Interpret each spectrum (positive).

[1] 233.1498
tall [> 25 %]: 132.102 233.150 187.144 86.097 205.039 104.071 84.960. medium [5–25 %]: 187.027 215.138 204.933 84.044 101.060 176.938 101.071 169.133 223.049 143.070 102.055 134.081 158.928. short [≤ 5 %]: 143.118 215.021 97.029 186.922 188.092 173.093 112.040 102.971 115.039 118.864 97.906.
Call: Ion C10H21N2O4+, likely [M+H]+ of C10H20N2O4; structure open. Retention time: 2.1 min.
Ranked candidates for C10H20N2O4 [M+H]+: Threonylleucine, CC(C)CC(NC(=O)C(N)C(C)O)C(=O)O 0.06; 2-[(3-amino-2-hydroxybutanoyl)amino]-4-methylpentanoic acid, CC(C)CC(NC(=O)C(O)C(C)N)C(=O)O 0.04; other 0.90
Peak assignments: m/z 84.044 C4H6NO+; m/z 86.097 C5H12N+; m/z 101.060 C5H9O2+; m/z 101.071 C4H9N2O+; m/z 102.055 C4H8NO2+; m/z 104.071 C4H10NO2+; m/z 132.102 C6H14NO2+; m/z 134.081 C5H12NO3+ (loss of C5H9NO); m/z 143.070 C7H11O3+ (loss of C3H10N2O); m/z 143.118 C7H15N2O+ (loss of C3H6O3); m/z 169.133 C9H17N2O+ (loss of CH2O2 + H2O); m/z 187.144 C9H19N2O2+ (loss of CH2O2); m/z 215.138 C10H19N2O3+ (loss of H2O); m/z 233.150 C10H21N2O4+ (precursor)

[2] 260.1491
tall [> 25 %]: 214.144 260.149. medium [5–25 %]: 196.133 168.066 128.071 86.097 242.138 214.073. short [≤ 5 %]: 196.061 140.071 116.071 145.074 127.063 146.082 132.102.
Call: Ion C12H22NO5+, likely [M+H]+ of C12H21NO5; structure open. Retention time: 2.1 min.
Peak assignments: m/z 86.097 C5H12N+; m/z 128.071 C6H10NO2+; m/z 196.133 C11H18NO2+ (loss of CH2O2 + H2O); m/z 214.144 C11H20NO3+ (loss of CH2O2); m/z 242.138 C12H20NO4+ (loss of H2O); m/z 260.149 C12H22NO5+ (precursor)

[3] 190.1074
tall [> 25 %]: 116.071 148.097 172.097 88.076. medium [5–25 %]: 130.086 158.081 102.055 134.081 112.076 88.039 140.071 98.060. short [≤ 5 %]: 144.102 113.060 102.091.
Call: The ion is C8H16NO4+. Likely class: Carboxylic acids and derivatives. Retention time: 2.1 min.
Peak assignments: m/z 88.039 C3H6NO2+; m/z 88.076 C4H10NO+; m/z 98.060 C5H8NO+ (loss of C3H8O3); m/z 102.055 C4H8NO2+ (loss of C4H8O2); m/z 112.076 C6H10NO+ (loss of C2H6O3); m/z 116.071 C5H10NO2+ (loss of C3H6O2); m/z 130.086 C6H12NO2+ (loss of C2H4O2); m/z 134.081 C5H12NO3+ (loss of C3H4O); m/z 140.071 C7H10NO2+ (loss of CH6O2); m/z 148.097 C6H14NO3+ (loss of C2H2O); m/z 158.081 C7H12NO3+ (loss of CH4O); m/z 172.097 C8H14NO3+ (loss of H2O)

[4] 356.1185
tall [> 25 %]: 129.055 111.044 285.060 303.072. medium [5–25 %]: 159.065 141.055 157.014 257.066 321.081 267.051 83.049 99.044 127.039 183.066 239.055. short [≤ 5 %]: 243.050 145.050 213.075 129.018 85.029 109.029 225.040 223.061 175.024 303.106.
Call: Ion C12H22NO11+, likely [M+NH4]+ of C12H18O11; structure open. Retention time: 2.1 min.
Peak assignments: m/z 83.049 C5H7O+; m/z 99.044 C5H7O2+; m/z 111.044 C6H7O2+; m/z 127.039 C6H7O3+; m/z 129.018 C5H5O4+; m/z 129.055 C6H9O3+; m/z 141.055 C7H9O3+; m/z 145.050 C6H9O4+; m/z 157.014 C6H5O5+; m/z 159.065 C7H11O4+; m/z 183.066 C9H11O4+; m/z 213.075 C10H13O5+; m/z 239.055 C11H11O6+; m/z 243.050 C10H11O7+; m/z 257.066 C11H13O7+ (loss of CH9NO4); m/z 267.051 C12H11O7+ (loss of H11NO4); m/z 285.060 C12H13O8+ (loss of H9NO3); m/z 303.072 C12H15O9+ (loss of 2 H2O + NH3); m/z 321.081 C12H17O10+ (loss of H2O + NH3)

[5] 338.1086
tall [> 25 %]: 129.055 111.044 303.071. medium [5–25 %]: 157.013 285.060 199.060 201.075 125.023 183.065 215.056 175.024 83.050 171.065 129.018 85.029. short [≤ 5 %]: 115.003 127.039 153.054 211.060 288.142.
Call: The ion is C12H20NO10+. Retention time: 2.1 min.
Peak assignments: m/z 83.050 C5H7O+; m/z 85.029 C4H5O2+; m/z 111.044 C6H7O2+; m/z 125.023 C6H5O3+; m/z 129.018 C5H5O4+; m/z 129.055 C6H9O3+; m/z 157.013 C6H5O5+; m/z 171.065 C8H11O4+; m/z 175.024 C6H7O6+; m/z 183.065 C9H11O4+; m/z 199.060 C9H11O5+; m/z 201.075 C9H13O5+; m/z 215.056 C9H11O6+; m/z 285.060 C12H13O8+ (loss of 2 H2O + NH3); m/z 303.071 C12H15O9+ (loss of H2O + NH3)

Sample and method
Organism: Serratia plymuthica
Mass spectrometer: Q-Exactive
Preparation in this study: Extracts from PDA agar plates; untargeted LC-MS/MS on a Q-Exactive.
Medium: PDA agar
Treatment: monoculture
Study: Fusarium - Serratia Interaction
Tags: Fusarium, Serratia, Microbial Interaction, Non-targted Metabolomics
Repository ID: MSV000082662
